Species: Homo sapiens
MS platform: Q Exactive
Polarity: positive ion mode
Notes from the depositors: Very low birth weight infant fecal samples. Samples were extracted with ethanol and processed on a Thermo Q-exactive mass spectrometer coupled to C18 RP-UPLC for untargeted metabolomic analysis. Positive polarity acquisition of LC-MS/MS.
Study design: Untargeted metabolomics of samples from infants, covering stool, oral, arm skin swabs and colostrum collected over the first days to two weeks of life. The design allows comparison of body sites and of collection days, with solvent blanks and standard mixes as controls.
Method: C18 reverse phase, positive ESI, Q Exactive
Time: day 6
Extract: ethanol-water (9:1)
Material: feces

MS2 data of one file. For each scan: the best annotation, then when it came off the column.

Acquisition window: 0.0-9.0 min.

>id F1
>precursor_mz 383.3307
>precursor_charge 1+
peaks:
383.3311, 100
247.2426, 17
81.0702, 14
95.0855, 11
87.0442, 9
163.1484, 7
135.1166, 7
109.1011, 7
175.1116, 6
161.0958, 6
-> Formula C27H42O, ion [M+H]+. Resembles Cholest-4,6-Dien-3-One (CC(C)CCCC(C)C1CCC2C3C=CC4=CC(=O)CCC4(C)C3CCC12C) but not peak for peak; possibly an isomer. Could also be CC(C)CCCC(C)C1CCC2C3=CC=C4CC(=O)CCC4(C)C3CCC21C. Retention time: 6.3 min.
Peaks:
81.0702 C6H9+
95.0855 C7H11+
109.1011 C8H13+
135.1166 C10H15+
161.0958 C11H13O+
163.1484 C12H19+
175.1116 C12H15O+
247.2426 C18H31+
383.3311 C27H43O+ precursor

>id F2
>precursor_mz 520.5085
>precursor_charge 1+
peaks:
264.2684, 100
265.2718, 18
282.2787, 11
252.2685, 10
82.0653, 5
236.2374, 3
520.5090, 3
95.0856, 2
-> Ion formula C34H66NO2+; adduct and structure open. Confidence 1.00. Retention time: 7.0 min.
Peaks:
82.0653 C5H8N+
252.2685 C17H34N+
264.2684 C18H34N+
282.2787 C18H36NO+
520.5090 C34H66NO2+ precursor

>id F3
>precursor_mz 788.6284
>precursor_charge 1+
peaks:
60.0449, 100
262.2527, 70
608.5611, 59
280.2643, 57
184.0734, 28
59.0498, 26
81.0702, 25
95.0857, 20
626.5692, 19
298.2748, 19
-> Ion C44H86NO10+, likely [M+H]+ of C44H85NO10; structure open. Class: Fatty Acyls. Confidence 0.94. Retention time: 6.4 min.
Peaks:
59.0498 C3H7O+
60.0449 C2H6NO+
81.0702 C6H9+
95.0857 C7H11+
184.0734 C9H12O4+•
262.2527 C18H32N+
280.2643 C18H34NO+
298.2748 C18H36NO2+
608.5611 C38H74NO4+
626.5692 C38H76NO5+

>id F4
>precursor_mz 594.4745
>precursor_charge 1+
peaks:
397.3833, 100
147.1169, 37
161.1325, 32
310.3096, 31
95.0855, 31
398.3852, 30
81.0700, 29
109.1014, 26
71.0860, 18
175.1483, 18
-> Ion formula C35H64NO6+; adduct and structure open. Confidence 1.00. Retention time: 5.8 min.
Peaks:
71.0860 C5H11+
81.0700 C6H9+
95.0855 C7H11+
109.1014 C8H13+
147.1169 C11H15+
161.1325 C12H17+
175.1483 C13H19+
310.3096 C20H40NO+
397.3833 C29H49+

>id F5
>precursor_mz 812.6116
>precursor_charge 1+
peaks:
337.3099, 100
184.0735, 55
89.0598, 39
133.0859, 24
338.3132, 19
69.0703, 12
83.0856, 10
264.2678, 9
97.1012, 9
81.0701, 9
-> phosphatidylcholine; PC 38:3; C46H86NO8P; [M+H]+. Retention time: 5.6 min.
Peaks:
69.0703 C5H9+
81.0701 C6H9+
83.0856 C6H11+
97.1012 C7H13+
184.0735 C5H15NO4P+
264.2678 C18H34N+
337.3099 C22H41O2+
